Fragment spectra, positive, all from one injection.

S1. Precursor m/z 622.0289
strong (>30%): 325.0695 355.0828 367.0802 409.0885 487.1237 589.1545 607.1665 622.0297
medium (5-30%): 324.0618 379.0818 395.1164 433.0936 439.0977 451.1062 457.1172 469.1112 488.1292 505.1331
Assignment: Unassigned. It comes off at 2.1 min.

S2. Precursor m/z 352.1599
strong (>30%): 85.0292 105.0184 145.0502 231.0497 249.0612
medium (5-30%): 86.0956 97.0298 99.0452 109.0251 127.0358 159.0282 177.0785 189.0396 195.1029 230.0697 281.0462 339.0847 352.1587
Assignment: Likely formula C14H22O9 ([M+NH4]+, ion C14H26NO9+). It comes off at 2.2 min.
Annotated peaks: 85.0292 C4H5O2+; 99.0452 C5H7O2+; 105.0184 C3H5O4+; 145.0502 C6H9O4+; 159.0282 C6H7O5+ (C8H19NO4 lost); 189.0396 C7H9O6+ (C7H17NO3 lost); 195.1029 C11H15O3+ (C3H11NO6 lost); 249.0612 C9H13O8+ (C5H13NO lost); 352.1587 precursor
Possible structures for C14H22O9 [M+NH4]+ (probability): 8% CC(C)=CCOC1OC(COC(=O)CC(=O)O)C(O)C(O)C1O (in silico); 3% C=CC(C)(C)OC1OC(COC(=O)CC(=O)O)C(O)C(O)C1O (in silico); 89% not listed

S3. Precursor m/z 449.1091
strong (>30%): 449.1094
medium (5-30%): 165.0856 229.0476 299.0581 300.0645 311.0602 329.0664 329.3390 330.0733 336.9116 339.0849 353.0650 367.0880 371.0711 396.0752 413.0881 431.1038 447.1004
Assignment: Ion formula C21H21O11+; adduct and structure open. Likely class: Flavonoids. It comes off at 2.3 min.
Annotated peaks: 229.0476 C13H9O4+; 299.0581 C9H15O11+ (C12H6 lost); 311.0602 C10H15O11+ (C11H6 lost); 329.0664 C17H13O7+ (C4H8O4 lost); 339.0849 C19H15O6+ (C2H6O5 lost); 353.0650 C19H13O7+ (C2H8O4 lost); 413.0881 C21H17O9+ (2 H2O lost); 449.1094 precursor

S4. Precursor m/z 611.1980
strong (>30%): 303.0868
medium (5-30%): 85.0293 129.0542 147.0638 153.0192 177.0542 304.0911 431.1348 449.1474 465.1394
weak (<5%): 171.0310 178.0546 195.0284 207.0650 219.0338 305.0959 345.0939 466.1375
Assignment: Ion formula C28H35O15+; adduct and structure open. Likely class: Flavonoids. It comes off at 2.4 min.
Annotated peaks: 85.0293 C4H5O2+; 129.0542 C6H9O3+; 147.0638 C6H11O4+; 153.0192 C7H5O4+; 177.0542 C10H9O3+; 195.0284 C9H7O5+; 303.0868 C16H15O6+; 431.1348 C22H23O9+ (C6H12O6 lost); 465.1394 C22H25O11+ (C6H10O4 lost)

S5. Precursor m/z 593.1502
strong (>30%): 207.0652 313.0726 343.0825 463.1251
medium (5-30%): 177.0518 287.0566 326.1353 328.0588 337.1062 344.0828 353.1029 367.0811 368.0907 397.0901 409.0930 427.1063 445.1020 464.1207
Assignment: Likely formula C27H28O15 ([M+H]+, ion C27H29O15+). Likely class: Flavonoids. It comes off at 2.5 min.
Annotated peaks: 207.0652 C11H11O4+; 287.0566 C15H11O6+; 313.0726 C17H13O6+; 337.1062 C20H17O5+; 343.0825 C18H15O7+; 353.1029 C20H17O6+; 367.0811 C20H15O7+; 397.0901 C21H17O8+ (C6H12O7 lost); 409.0930 C22H17O8+ (C5H12O7 lost); 427.1063 C15H23O14+ (C12H6O lost); 463.1251 C22H23O11+ (C5H6O4 lost)

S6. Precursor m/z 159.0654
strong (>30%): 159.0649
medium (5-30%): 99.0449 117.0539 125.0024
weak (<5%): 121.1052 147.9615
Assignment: Ion formula C7H11O4+; adduct and structure open. Possibly formed in the source. It comes off at 2.6 min.
Annotated peaks: 99.0449 C5H7O2+ (C2H4O2 lost); 117.0539 C5H9O3+ (C2H2O lost); 159.0649 precursor

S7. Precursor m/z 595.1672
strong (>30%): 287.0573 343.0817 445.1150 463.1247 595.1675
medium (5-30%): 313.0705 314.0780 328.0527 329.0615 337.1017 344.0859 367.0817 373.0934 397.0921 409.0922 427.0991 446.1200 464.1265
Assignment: Ion formula C27H31O15+; adduct and structure open. It comes off at 2.6 min.
Annotated peaks: 313.0705 C17H13O6+; 343.0817 C18H15O7+; 367.0817 C20H15O7+; 373.0934 C19H17O8+; 397.0921 C21H17O8+ (C6H14O7 lost); 427.0991 C22H19O9+ (C5H12O6 lost); 463.1247 C22H23O11+ (C5H8O4 lost); 595.1675 precursor

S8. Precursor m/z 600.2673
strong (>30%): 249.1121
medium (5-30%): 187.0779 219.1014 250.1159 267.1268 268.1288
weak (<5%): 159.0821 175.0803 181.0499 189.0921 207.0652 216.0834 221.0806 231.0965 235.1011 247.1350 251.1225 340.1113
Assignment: Ion formula C28H42NO13+; adduct and structure open. Likely class: Lignan glycosides. It comes off at 2.7 min.
Annotated peaks: 207.0652 C11H11O4+; 219.1014 C13H15O3+; 249.1121 C14H17O4+

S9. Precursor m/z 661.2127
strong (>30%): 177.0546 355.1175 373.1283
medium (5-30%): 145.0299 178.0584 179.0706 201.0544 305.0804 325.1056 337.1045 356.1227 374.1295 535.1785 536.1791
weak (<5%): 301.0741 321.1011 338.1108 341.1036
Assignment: Ion formula C32H37O15+; adduct and structure open. It comes off at 2.8 min.
Annotated peaks: 177.0546 C10H9O3+; 179.0706 C10H11O3+; 201.0544 C12H9O3+; 301.0741 C9H17O11+; 305.0804 C19H13O4+; 321.1011 C9H21O12+; 325.1056 C19H17O5+; 337.1045 C20H17O5+; 341.1036 C19H17O6+; 355.1175 C20H19O6+; 373.1283 C20H21O7+; 535.1785 C26H31O12+ (C6H6O3 lost)

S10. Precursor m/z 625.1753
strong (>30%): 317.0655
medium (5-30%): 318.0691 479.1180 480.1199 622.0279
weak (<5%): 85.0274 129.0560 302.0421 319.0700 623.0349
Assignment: [M+H]+, C28H32O16, COc1cc(-c2oc3cc(O)cc(O)c3c(=O)c2OC2OC(COC3OC(C)C(O)C(O)C3O)C(O)C(O)C2O)ccc1O, isorhamnetin-3-O-rutinoside [level 2] Could also be Isorhamnetin 3-O-neohesperidoside (COc1cc(-c2oc3cc(O)cc(O)c3c(=O)c2OC2OC(CO)C(O)C(O)C2OC2OC(C)C(O)C(O)C2O)ccc1O). Compound class: Phenylpropanoids and polyketides > Flavonoids. It comes off at 2.8 min.
Annotated peaks: 85.0274 C4H5O2+; 317.0655 C16H13O7+; 479.1180 C22H23O12+ (C6H10O4 lost)

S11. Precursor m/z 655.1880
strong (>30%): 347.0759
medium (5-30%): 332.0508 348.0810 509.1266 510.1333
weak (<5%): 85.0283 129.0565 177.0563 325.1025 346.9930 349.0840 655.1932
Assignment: Ion formula C29H35O17+; adduct and structure open. Likely class: Flavonoids. It comes off at 2.8 min.
Annotated peaks: 347.0759 C17H15O8+; 509.1266 C23H25O13+ (C6H10O4 lost); 655.1932 precursor

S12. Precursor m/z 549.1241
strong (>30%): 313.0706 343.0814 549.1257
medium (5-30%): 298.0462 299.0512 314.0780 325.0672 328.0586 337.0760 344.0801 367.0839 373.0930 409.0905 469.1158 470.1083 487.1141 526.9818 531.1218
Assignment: Likely formula C25H24O14 ([M+H]+, ion C25H25O14+). It comes off at 2.8 min.
Annotated peaks: 313.0706 C17H13O6+; 337.0760 C12H17O11+; 343.0814 C18H15O7+; 373.0930 C19H17O8+ (C6H8O6 lost); 409.0905 C22H17O8+ (C3H8O6 lost); 469.1158 C24H21O10+ (CH4O4 lost); 549.1257 precursor

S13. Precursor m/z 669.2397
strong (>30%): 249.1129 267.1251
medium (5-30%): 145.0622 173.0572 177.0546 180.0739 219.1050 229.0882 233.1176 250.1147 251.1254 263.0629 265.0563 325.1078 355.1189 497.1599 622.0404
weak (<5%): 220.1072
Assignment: Likely formula C31H40O16 ([M+H]+, ion C31H41O16+). It comes off at 2.9 min.
Annotated peaks: 177.0546 C10H9O3+; 233.1176 C14H17O3+; 249.1129 C14H17O4+; 251.1254 C14H19O4+; 263.0629 C6H15O11+; 265.0563 C9H13O9+; 325.1078 C19H17O5+; 355.1189 C20H19O6+
Possible structures for C31H40O16 [M+H]+ (probability): 16% COc1cc(C2c3c(cc(OC)c(O)c3OC)CC(CO)C2COC2OC(COC(=O)CC(=O)O)C(O)C(O)C2O)cc(OC)c1O (in silico); 4% COc1cc(C2c3c(cc(OC)c(O)c3OC)CC(COC3OC(COC(=O)CC(=O)O)C(O)C(O)C3O)C2CO)cc(OC)c1O (in silico); 80% not listed

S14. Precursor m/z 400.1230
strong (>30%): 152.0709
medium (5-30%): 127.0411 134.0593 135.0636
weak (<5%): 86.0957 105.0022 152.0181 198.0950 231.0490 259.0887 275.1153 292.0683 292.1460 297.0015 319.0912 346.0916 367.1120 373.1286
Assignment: Likely formula C17H21NO10 ([M+H]+, ion C17H22NO10+). It comes off at 3.0 min.
Annotated peaks: 134.0593 C8H8NO+; 135.0636 C5H11O4+; 152.0181 C3H6NO6+; 152.0709 C8H10NO2+
Possible structures for C17H21NO10 [M+H]+ (probability): 14% CNc1ccccc1C(=O)OC1OC(COC(=O)CC(=O)O)C(O)C(O)C1O (in silico); 86% not listed

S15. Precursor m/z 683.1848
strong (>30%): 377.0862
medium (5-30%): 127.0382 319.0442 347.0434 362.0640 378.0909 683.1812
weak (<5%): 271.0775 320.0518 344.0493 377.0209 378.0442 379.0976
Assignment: Likely formula C30H34O18 ([M+H]+, ion C30H35O18+). It comes off at 3.0 min.
Annotated peaks: 127.0382 C6H7O3+; 319.0442 C15H11O8+; 347.0434 C9H15O14+; 377.0862 C18H17O9+; 683.1812 precursor

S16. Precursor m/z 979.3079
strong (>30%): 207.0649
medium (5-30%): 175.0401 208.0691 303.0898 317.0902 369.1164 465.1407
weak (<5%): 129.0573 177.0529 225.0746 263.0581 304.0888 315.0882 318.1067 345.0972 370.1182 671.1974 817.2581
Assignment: Likely formula C45H54O24 ([M+H]+, ion C45H55O24+). It comes off at 3.1 min.
Annotated peaks: 175.0401 C10H7O3+; 177.0529 C10H9O3+; 207.0649 C11H11O4+; 303.0898 C9H19O11+; 315.0882 C17H15O6+; 369.1164 C17H21O9+

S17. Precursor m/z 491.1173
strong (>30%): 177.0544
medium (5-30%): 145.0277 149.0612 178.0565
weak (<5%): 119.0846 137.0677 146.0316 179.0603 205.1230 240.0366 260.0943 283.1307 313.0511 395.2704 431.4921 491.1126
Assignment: Ion formula C23H23O12+; adduct and structure open. Likely class: Cinnamic acids and derivatives. It comes off at 3.4 min.
Annotated peaks: 145.0277 C9H5O2+; 177.0544 C10H9O3+; 491.1126 precursor

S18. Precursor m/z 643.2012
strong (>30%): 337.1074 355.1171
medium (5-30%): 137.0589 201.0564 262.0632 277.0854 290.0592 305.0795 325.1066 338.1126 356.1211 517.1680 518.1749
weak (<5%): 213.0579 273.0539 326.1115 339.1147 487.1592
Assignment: Ion formula C32H35O14+; adduct and structure open. Likely class: 2-arylbenzofuran flavonoids. It comes off at 3.4 min.
Annotated peaks: 137.0589 C8H9O2+; 277.0854 C18H13O3+; 305.0795 C19H13O4+; 325.1066 C19H17O5+; 337.1074 C20H17O5+; 355.1171 C20H19O6+; 487.1592 C25H27O10+ (C7H8O4 lost); 517.1680 C26H29O11+ (C6H6O3 lost)

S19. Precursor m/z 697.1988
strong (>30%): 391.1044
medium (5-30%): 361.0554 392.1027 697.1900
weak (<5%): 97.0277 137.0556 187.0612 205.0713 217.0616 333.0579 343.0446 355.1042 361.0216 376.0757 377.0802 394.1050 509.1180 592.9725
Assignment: Likely formula C31H36O18 ([M+H]+, ion C31H37O18+). It comes off at 3.8 min.
Annotated peaks: 333.0579 C16H13O8+; 343.0446 C17H11O8+; 361.0554 C17H13O9+; 697.1900 precursor
Possible structures for C31H36O18 [M+H]+ (probability): 26% COc1cc(-c2oc3c(OC)c(O)c(OC)c(OC)c3c(=O)c2OC2OC(COC(=O)CC(C)(O)CC(=O)O)C(O)C(O)C2O)ccc1O; 74% not listed

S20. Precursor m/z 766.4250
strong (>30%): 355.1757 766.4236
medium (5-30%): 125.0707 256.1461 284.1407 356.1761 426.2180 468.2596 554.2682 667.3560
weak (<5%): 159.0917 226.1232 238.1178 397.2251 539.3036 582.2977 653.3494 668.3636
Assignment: Likely formula C38H55N9O8 ([M+H]+, ion C38H56N9O8+). Likely class: Carboxylic acids and derivatives. It comes off at 4.3 min.
Annotated peaks: 125.0707 C6H9N2O+; 159.0917 C10H11N2+; 226.1232 C15H16NO+; 238.1178 C11H16N3O3+; 667.3560 C33H47N8O7+ (C5H9NO lost); 766.4236 precursor

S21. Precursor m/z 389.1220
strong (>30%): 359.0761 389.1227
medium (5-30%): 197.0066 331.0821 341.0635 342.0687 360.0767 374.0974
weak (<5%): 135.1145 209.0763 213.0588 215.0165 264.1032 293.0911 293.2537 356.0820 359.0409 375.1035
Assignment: Likely formula C20H20O8 ([M+H]+, ion C20H21O8+). Likely class: Flavonoids. It comes off at 4.4 min.
Annotated peaks: 197.0066 C8H5O6+ (C12H16O2 lost); 213.0588 C6H13O8+ (C14H8 lost); 215.0165 C8H7O7+ (C12H14O lost); 331.0821 C17H15O7+ (C3H6O lost); 341.0635 C18H13O7+ (C2H8O lost); 359.0761 C18H15O8+ (C2H6 lost); 389.1227 precursor
Possible structures for C20H20O8 [M+H]+ (probability): 7% 5-Demethylnobiletin, COc1ccc(-c2cc(=O)c3c(O)c(OC)c(OC)c(OC)c3o2)cc1OC; 6% UNII-8YB4C23QVN, COc1ccc(-c2cc(=O)c3c(OC)c(OC)c(O)c(OC)c3o2)cc1OC; 4% 4'-hydroxy-3',5,6,7,8-pentamethoxyflavone, COc1cc(-c2cc(=O)c3c(OC)c(OC)c(OC)c(OC)c3o2)ccc1O; 83% not listed

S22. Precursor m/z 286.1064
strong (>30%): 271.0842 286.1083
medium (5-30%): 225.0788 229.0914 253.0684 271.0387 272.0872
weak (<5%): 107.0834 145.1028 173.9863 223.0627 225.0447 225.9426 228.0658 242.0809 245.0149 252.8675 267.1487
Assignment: Likely formula C16H15NO4 ([M+H]+, ion C16H16NO4+). It comes off at 4.9 min.
Annotated peaks: 228.0658 C13H10NO3+ (C3H6O lost); 242.0809 C14H12NO3+ (C2H4O lost); 286.1083 precursor
Possible structures for C16H15NO4 [M+H]+ (probability): 7% 2-hydroxy-1,3-dimethoxy-10-methylacridin-9-one, COc1cc2c(c(OC)c1O)c(=O)c1ccccc1n2C; 4% Arborinine, COc1cc2c(c(O)c1OC)c(=O)c1ccccc1n2C; 89% not listed

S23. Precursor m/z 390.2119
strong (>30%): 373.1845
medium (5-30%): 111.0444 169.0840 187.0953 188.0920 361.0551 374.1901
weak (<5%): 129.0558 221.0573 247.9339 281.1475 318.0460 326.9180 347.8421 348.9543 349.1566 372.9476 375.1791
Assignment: Likely formula C18H28O8 ([M+NH4]+, ion C18H32NO8+). It comes off at 5.3 min.
Annotated peaks: 111.0444 C6H7O2+; 187.0953 C9H15O4+; 188.0920 C8H14NO4+; 373.1845 C18H29O8+ (NH3 lost)
Possible structures for C18H28O8 [M+NH4]+ (probability): 9% O=C1CCCCC(=O)OCCCOC(=O)CCCCC(=O)OCCCO1 (in silico); 5% CC1COC(=O)CCCCC(=O)OC(C)COC(=O)CCCCC(=O)O1 (in silico); 3% CC1COC(=O)CCCCC(=O)OCC(C)OC(=O)CCCCC(=O)O1 (in silico); 83% not listed

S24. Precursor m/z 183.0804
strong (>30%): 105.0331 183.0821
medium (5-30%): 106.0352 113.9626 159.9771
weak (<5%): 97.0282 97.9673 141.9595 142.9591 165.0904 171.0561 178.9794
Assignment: No confident match or formula. It comes off at 5.6 min.

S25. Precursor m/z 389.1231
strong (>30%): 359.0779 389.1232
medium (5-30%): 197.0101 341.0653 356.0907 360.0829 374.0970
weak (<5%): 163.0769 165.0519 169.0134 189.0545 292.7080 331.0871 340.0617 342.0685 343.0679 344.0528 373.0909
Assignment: Level 3: C20H20O8 | [M+H]+ | 5-Demethylnobiletin or isomer | COc1ccc(-c2cc(=O)c3c(O)c(OC)c(OC)c(OC)c3o2)cc1OC. Compound class: Flavonoids. It comes off at 6.0 min.
Annotated peaks: 169.0134 C7H5O5+; 341.0653 C18H13O7+ (C2H8O lost); 359.0779 C18H15O8+ (C2H6 lost); 373.0909 C19H17O8+ (CH4 lost); 389.1232 precursor

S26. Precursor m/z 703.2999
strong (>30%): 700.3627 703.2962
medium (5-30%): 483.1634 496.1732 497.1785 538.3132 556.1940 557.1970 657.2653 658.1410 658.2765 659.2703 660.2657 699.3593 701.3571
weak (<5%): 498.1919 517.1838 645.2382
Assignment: Unassigned. It comes off at 6.2 min.

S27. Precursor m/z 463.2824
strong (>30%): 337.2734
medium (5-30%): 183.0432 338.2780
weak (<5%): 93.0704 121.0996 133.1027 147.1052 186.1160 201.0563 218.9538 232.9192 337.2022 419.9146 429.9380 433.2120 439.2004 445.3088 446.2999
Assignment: Likely formula C23H43O7P ([M+H]+, ion C23H44O7P+). Likely class: Glycerophospholipids. It comes off at 8.0 min.
Annotated peaks: 183.0432 C12H7O2+; 337.2734 C21H37O3+ (C2H7O4P lost)
Possible structures for C23H43O7P [M+H]+ (probability): 50% CCCCCC=CCC=CCCCCCCCC(=O)OCC(O)COP(=O)(O)OCC; 4% CCCCCC=CCC=CCCCCCCCC(=O)OCC(O)COP(=O)(OC)OC (in silico); 3% CCCCCC=CCC=CCCCCCCCC(=O)OC(CO)COP(=O)(O)OCC (in silico); 43% not listed

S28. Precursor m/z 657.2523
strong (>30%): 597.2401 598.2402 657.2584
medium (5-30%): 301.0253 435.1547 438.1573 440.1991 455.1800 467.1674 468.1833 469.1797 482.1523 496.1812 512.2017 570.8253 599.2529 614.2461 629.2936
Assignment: No annotation. It comes off at 8.5 min.

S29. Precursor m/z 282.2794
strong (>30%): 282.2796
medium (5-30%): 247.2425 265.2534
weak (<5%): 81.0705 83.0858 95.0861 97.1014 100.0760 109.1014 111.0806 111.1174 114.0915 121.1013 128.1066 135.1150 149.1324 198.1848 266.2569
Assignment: Ion formula C18H36NO+; adduct and structure open. Likely class: Fatty Acyls. It comes off at 9.4 min.
Annotated peaks: 81.0705 C6H9+; 83.0858 C6H11+ (C12H25NO lost); 95.0861 C7H11+ (C11H25NO lost); 97.1014 C7H13+ (C11H23NO lost); 100.0760 C5H10NO+ (C13H26 lost); 109.1014 C8H13+ (C10H23NO lost); 111.0806 C7H11O+ (C11H25N lost); 111.1174 C8H15+ (C10H21NO lost); 114.0915 C6H12NO+ (C12H24 lost); 121.1013 C9H13+ (C9H23NO lost); 128.1066 C7H14NO+ (C11H22 lost); 149.1324 C11H17+ (C7H19NO lost); 198.1848 C12H24NO+ (C6H12 lost); 247.2425 C18H31+ (H2O + NH3 lost); 265.2534 C18H33O+ (NH3 lost); 282.2796 precursor

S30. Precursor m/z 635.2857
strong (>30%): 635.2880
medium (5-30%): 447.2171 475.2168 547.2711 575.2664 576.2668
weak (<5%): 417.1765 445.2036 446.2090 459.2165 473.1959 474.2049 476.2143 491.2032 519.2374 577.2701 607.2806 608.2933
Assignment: Likely formula C37H38N4O6 ([M+H]+, ion C37H39N4O6+). Likely class: Tetrapyrroles and derivatives. It comes off at 10.4 min.
Annotated peaks: 475.2168 C35H27N2+ (C2H12N2O6 lost); 519.2374 C32H31N4O3+ (C5H8O3 lost); 547.2711 C34H35N4O3+ (C3H4O3 lost); 575.2664 C35H35N4O4+ (C2H4O2 lost); 635.2880 precursor

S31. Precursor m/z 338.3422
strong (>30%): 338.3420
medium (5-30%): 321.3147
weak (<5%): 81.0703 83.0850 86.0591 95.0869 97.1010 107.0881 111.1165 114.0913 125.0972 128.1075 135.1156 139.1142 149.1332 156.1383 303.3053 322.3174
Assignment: Likely formula C22H43NO ([M+H]+, ion C22H44NO+). Likely class: Fatty Acyls. It comes off at 11.4 min.
Annotated peaks: 81.0703 C6H9+; 83.0850 C6H11+; 86.0591 C4H8NO+; 97.1010 C7H13+; 111.1165 C8H15+; 114.0913 C6H12NO+; 125.0972 C8H13O+; 128.1075 C7H14NO+; 135.1156 C10H15+; 149.1332 C11H17+ (C11H27NO lost); 156.1383 C9H18NO+ (C13H26 lost); 303.3053 C22H39+ (H2O + NH3 lost); 321.3147 C22H41O+ (NH3 lost); 338.3420 precursor

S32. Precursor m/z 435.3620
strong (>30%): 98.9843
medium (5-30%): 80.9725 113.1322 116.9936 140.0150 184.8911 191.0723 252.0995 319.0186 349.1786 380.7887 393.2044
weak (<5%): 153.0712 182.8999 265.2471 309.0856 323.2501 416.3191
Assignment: Likely formula C24H51O4P ([M+H]+, ion C24H52O4P+). Likely class: Organic phosphoric acids and derivatives. It comes off at 12.3 min.
Annotated peaks: 80.9725 H2O3P+; 98.9843 H4O4P+; 113.1322 C8H17+
Possible structures for C24H51O4P [M+H]+ (probability): 34% Tris(2-ethylhexyl)phosphate, CCCCC(CC)COP(=O)(OCC(CC)CCCC)OCC(CC)CCCC; 66% not listed

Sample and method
Organism or sample type: Citrus sinensis
Acquired on: maXis 4G
Preparation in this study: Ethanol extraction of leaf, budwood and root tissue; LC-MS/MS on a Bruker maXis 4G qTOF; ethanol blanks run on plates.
Run details: extract: ethanol; disease rating: 4; strain: Valencia scion; genotype: rootstock Swingle; health: Sick; material: Budwood; setting: orchard grove
Dataset: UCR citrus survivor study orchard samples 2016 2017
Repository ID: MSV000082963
